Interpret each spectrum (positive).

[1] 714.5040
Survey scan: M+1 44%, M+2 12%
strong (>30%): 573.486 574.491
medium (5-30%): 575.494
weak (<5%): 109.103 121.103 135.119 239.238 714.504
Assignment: Lipid: PE 34:3 (C39H72NO8P, [M+H]+). Only the total of carbons and double bonds is known. tR 4.1 min. Energy setting: 20.
Peak assignments: 573.486 C37H65O4+; 714.504 precursor

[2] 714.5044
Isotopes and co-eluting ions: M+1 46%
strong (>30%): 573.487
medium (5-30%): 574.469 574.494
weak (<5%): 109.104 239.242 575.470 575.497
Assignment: phosphatidylethanolamine; PE 34:3; C39H72NO8P; [M+H]+. tR 4.1 min. Energy setting: 20.
Peak assignments: 573.487 C37H65O4+; 574.494 C33H69NO4P+

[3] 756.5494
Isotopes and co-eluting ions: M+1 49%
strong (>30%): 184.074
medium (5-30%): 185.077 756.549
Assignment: Likely formula C42H78NO8P ([M+H]+, ion C42H79NO8P+). Class: Glycerophospholipids. tR 4.1 min. Energy setting: 20.
Peak assignments: 184.074 C5H15NO4P+; 756.549 precursor

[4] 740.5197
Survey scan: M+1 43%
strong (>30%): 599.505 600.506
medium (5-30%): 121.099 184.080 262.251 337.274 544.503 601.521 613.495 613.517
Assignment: [M+H]+ of PE 36:4, C41H74NO8P (rule-based lipid annotation). Only the total of carbons and double bonds is known. tR 4.1 min. Energy setting: 20.
Peak assignments: 262.251 C18H32N+; 337.274 C21H37O3+; 599.505 C39H67O4+; 601.521 C39H69O4+; 613.495 C36H70O5P+; 613.517 C40H69O4+

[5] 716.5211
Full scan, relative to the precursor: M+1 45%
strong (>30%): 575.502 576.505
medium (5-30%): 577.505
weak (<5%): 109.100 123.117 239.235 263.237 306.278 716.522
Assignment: PE 34:2, C39H74NO8P, [M+H]+; phosphatidylethanolamine by its class-specific fragments. tR 4.2 min. Energy setting: 20.
Peak assignments: 575.502 C37H67O4+; 716.522 precursor

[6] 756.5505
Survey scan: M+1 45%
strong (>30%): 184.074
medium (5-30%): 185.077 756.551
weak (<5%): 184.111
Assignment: [M+H]+ of PC 34:3, C42H78NO8P (rule-based lipid annotation). Sum composition; the individual chains are not resolved. tR 3.9 min. Energy setting: 20.
Peak assignments: 184.074 C5H15NO4P+; 756.551 precursor

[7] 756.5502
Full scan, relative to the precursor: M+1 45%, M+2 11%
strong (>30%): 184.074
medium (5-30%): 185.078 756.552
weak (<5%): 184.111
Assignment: Likely formula C42H78NO8P ([M+H]+, ion C42H79NO8P+). Class: Glycerophospholipids. tR 4.0 min. Energy setting: 20.
Peak assignments: 184.074 C5H15NO4P+; 756.552 precursor

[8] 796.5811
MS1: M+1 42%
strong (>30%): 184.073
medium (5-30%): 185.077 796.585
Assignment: Best ion formula, uncertain: C45H83NO8P+. tR 4.2 min. Energy setting: 20.
Peak assignments: 184.073 C5H15NO4P+; 796.585 precursor

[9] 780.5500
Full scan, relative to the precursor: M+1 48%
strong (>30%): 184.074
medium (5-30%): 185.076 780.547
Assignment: Likely formula C44H78NO8P ([M+H]+, ion C44H79NO8P+). Class: Glycerophospholipids. tR 3.9 min. Energy setting: 20.
Peak assignments: 184.074 C5H15NO4P+; 780.547 precursor

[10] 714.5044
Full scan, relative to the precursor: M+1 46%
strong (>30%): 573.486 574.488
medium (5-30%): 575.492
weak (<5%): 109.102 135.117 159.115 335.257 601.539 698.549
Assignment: [M+H]+ of PE 34:3, C39H72NO8P (rule-based lipid annotation). tR 4.1 min. Energy setting: 20.
Peak assignments: 573.486 C37H65O4+

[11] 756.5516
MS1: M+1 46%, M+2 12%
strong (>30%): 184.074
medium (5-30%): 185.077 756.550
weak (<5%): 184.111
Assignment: Likely formula C42H78NO8P ([M+H]+, ion C42H79NO8P+). Class: Glycerophospholipids. tR 4.0 min. Energy setting: 20.
Peak assignments: 184.074 C5H15NO4P+; 756.550 precursor

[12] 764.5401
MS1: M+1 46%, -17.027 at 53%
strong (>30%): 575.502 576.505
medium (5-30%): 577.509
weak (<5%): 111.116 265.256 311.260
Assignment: phosphatidylglycerol (or its isomer BMP); PG 34:2; C40H75O10P; [M+NH4]+. Sum composition; the individual chains are not resolved. tR 4.0 min. Energy setting: 20.
Peak assignments: 575.502 C37H67O4+

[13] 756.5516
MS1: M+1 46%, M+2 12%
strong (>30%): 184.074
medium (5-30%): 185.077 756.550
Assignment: Likely formula C42H78NO8P ([M+H]+, ion C42H79NO8P+). Class: Glycerophospholipids. tR 4.0 min. Energy setting: 20.
Peak assignments: 184.074 C5H15NO4P+; 756.550 precursor

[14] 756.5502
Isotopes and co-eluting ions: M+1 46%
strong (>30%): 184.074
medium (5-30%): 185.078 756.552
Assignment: Likely formula C42H78NO8P ([M+H]+, ion C42H79NO8P+). Class: Glycerophospholipids. tR 4.0 min. Energy setting: 20.
Peak assignments: 184.074 C5H15NO4P+; 756.552 precursor

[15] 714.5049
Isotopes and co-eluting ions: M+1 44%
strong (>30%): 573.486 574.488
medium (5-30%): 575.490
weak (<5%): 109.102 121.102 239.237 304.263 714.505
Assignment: [M+H]+ of PE 34:3, C39H72NO8P (rule-based lipid annotation). tR 4.0 min. Energy setting: 20.
Peak assignments: 573.486 C37H65O4+; 714.505 precursor

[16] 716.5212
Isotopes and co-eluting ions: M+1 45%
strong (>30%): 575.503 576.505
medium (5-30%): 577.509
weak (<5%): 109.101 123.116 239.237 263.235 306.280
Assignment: phosphatidylethanolamine; PE 34:2; C39H74NO8P; [M+H]+. tR 4.2 min. Energy setting: 20.
Peak assignments: 575.503 C37H67O4+

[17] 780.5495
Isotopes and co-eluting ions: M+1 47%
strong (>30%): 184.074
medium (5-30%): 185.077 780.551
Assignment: Likely formula C44H78NO8P ([M+H]+, ion C44H79NO8P+). Class: Glycerophospholipids. tR 3.9 min. Energy setting: 20.
Peak assignments: 184.074 C5H15NO4P+; 780.551 precursor

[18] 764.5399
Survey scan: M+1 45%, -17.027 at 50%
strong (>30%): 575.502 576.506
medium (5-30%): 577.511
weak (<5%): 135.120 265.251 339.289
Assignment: phosphatidylglycerol (or its isomer BMP); PG 34:2; C40H75O10P; [M+NH4]+. Sum composition; the individual chains are not resolved. tR 3.9 min. Energy setting: 20.
Peak assignments: 575.502 C37H67O4+

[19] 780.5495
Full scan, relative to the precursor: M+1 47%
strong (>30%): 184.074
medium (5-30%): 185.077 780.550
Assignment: Likely formula C44H78NO8P ([M+H]+, ion C44H79NO8P+). Class: Glycerophospholipids. tR 3.9 min. Energy setting: 20.
Peak assignments: 184.074 C5H15NO4P+; 780.550 precursor

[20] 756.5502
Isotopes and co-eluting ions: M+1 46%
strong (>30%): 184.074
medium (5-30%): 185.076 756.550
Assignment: Likely formula C42H78NO8P ([M+H]+, ion C42H79NO8P+). Class: Glycerophospholipids. tR 4.1 min. Energy setting: 20.
Peak assignments: 184.074 C5H15NO4P+; 756.550 precursor

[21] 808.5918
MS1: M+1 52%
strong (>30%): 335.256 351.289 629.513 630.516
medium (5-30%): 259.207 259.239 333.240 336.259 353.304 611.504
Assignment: Head-group and chain ions give monogalactosyldiacylglycerol: MGDG 18:3_19:2, C46H78O10, [M+NH4]+. tR 4.2 min. Energy setting: 20.
Peak assignments: 259.207 C18H27O+; 335.256 C21H35O3+; 351.289 C22H39O3+; 353.304 C22H41O3+; 611.504 C40H67O4+; 629.513 C40H69O5+

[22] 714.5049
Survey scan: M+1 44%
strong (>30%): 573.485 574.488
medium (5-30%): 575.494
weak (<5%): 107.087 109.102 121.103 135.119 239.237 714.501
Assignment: phosphatidylethanolamine; PE 34:3; C39H72NO8P; [M+H]+. Sum composition; the individual chains are not resolved. tR 4.0 min. Energy setting: 20.
Peak assignments: 573.485 C37H65O4+; 714.501 precursor

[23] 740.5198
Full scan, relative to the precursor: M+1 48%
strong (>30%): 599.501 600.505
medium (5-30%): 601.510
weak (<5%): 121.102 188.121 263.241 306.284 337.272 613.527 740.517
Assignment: phosphatidylethanolamine; PE 36:4; C41H74NO8P; [M+H]+. tR 4.1 min. Energy setting: 20.
Peak assignments: 599.501 C39H67O4+; 740.517 precursor

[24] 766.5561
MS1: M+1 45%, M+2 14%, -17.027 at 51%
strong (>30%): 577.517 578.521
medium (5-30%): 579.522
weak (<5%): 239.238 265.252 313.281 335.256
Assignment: phosphatidylglycerol (or its isomer BMP); PG 34:1; C40H77O10P; [M+NH4]+. tR 4.1 min. Energy setting: 20.
Peak assignments: 577.517 C37H69O4+

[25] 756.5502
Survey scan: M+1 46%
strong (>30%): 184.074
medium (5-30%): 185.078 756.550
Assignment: Likely formula C42H78NO8P ([M+H]+, ion C42H79NO8P+). Class: Glycerophospholipids. tR 4.0 min. Energy setting: 20.
Peak assignments: 184.074 C5H15NO4P+; 756.550 precursor

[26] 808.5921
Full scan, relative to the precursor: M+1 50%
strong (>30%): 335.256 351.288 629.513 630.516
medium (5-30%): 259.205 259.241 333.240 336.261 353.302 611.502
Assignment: Head-group and chain ions give monogalactosyldiacylglycerol: MGDG 18:3_19:2, C46H78O10, [M+NH4]+. Chain lengths come from the fragments; sn-positions and double-bond positions are open. tR 4.2 min. Energy setting: 20.
Peak assignments: 259.205 C18H27O+; 259.241 C19H31+; 335.256 C21H35O3+; 351.288 C22H39O3+; 611.502 C40H67O4+; 629.513 C40H69O5+

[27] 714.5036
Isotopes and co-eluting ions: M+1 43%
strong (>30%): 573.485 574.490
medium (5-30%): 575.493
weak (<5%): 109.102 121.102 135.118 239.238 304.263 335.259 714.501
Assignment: Fragments are those of a phosphatidylethanolamine. Mass fits PE 34:3, C39H72NO8P, as [M+H]+. Sum composition; the individual chains are not resolved. tR 4.0 min. Energy setting: 20.
Peak assignments: 573.485 C37H65O4+; 714.501 precursor

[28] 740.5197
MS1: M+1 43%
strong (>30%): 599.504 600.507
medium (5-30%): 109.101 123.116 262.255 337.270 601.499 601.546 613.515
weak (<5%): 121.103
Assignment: Fragments are those of a phosphatidylethanolamine. Mass fits PE 36:4, C41H74NO8P, as [M+H]+. Sum composition; the individual chains are not resolved. tR 4.1 min. Energy setting: 20.
Peak assignments: 109.101 C8H13+; 123.116 C9H15+; 599.504 C39H67O4+

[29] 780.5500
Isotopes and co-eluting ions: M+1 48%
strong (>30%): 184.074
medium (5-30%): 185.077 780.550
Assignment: Likely formula C44H78NO8P ([M+H]+, ion C44H79NO8P+). Class: Glycerophospholipids. tR 3.9 min. Energy setting: 20.
Peak assignments: 184.074 C5H15NO4P+; 780.550 precursor

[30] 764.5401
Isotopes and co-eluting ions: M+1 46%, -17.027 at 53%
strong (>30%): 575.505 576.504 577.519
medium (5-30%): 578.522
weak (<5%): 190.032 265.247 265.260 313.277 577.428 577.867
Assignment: phosphatidylglycerol (or its isomer BMP); PG 34:2; C40H75O10P; [M+NH4]+. tR 4.0 min. Energy setting: 20.
Peak assignments: 575.505 C37H67O4+; 577.519 C37H69O4+

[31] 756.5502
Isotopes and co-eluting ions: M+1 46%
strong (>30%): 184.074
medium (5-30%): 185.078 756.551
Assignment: Likely formula C42H78NO8P ([M+H]+, ion C42H79NO8P+). Class: Glycerophospholipids. tR 4.1 min. Energy setting: 20.
Peak assignments: 184.074 C5H15NO4P+; 756.551 precursor

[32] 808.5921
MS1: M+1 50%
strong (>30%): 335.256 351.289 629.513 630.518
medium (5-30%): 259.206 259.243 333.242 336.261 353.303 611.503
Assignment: MGDG 37:5, C46H78O10, [M+NH4]+; monogalactosyldiacylglycerol by its class-specific fragments. Sum composition; the individual chains are not resolved. tR 4.2 min. Energy setting: 20.
Peak assignments: 259.206 C18H27O+; 259.243 C19H31+; 333.242 C21H33O3+; 351.289 C22H39O3+; 353.303 C22H41O3+; 611.503 C40H67O4+; 629.513 C40H69O5+

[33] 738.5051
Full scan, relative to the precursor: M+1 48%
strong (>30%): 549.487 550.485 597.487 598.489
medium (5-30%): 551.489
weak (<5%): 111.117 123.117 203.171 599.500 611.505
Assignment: PE 36:5, C41H72NO8P, [M+H]+; phosphatidylethanolamine by its class-specific fragments. tR 3.9 min. Energy setting: 20.
Peak assignments: 549.487 C35H65O4+; 550.485 C34H64NO4+; 611.505 C40H67O4+

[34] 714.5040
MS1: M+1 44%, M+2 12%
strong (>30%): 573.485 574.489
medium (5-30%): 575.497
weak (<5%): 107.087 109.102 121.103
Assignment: phosphatidylethanolamine; PE 34:3; C39H72NO8P; [M+H]+. tR 4.0 min. Energy setting: 20.
Peak assignments: 573.485 C37H65O4+

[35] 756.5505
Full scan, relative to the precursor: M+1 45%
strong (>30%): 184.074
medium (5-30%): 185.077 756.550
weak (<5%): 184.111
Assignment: Likely formula C42H78NO8P ([M+H]+, ion C42H79NO8P+). Class: Glycerophospholipids. tR 3.9 min. Energy setting: 20.
Peak assignments: 184.074 C5H15NO4P+; 756.550 precursor

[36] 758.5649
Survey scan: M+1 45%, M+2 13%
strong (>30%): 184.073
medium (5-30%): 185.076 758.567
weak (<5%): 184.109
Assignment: Fragments are those of a phosphatidylcholine. Mass fits PC 34:2, C42H80NO8P, as [M+H]+. Sum composition; the individual chains are not resolved. tR 4.2 min. Energy setting: 20.
Peak assignments: 184.073 C5H15NO4P+; 758.567 precursor

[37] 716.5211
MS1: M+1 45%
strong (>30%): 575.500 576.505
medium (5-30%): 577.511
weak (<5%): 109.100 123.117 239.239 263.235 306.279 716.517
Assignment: Fragments are those of a phosphatidylethanolamine. Mass fits PE 34:2, C39H74NO8P, as [M+H]+. tR 4.2 min. Energy setting: 20.
Peak assignments: 575.500 C37H67O4+; 716.517 precursor

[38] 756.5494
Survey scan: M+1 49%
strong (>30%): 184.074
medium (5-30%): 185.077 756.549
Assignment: Likely formula C42H78NO8P ([M+H]+, ion C42H79NO8P+). Class: Glycerophospholipids. tR 4.1 min. Energy setting: 20.
Peak assignments: 184.074 C5H15NO4P+; 756.549 precursor

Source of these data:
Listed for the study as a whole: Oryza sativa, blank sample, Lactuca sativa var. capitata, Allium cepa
Acquired on: Waters Xevo G2 Q-Tof
This injection: growth med: soil (promix and vermiculite); organism: Luffa aegyptiaca; cultivar: Futohetima
Project: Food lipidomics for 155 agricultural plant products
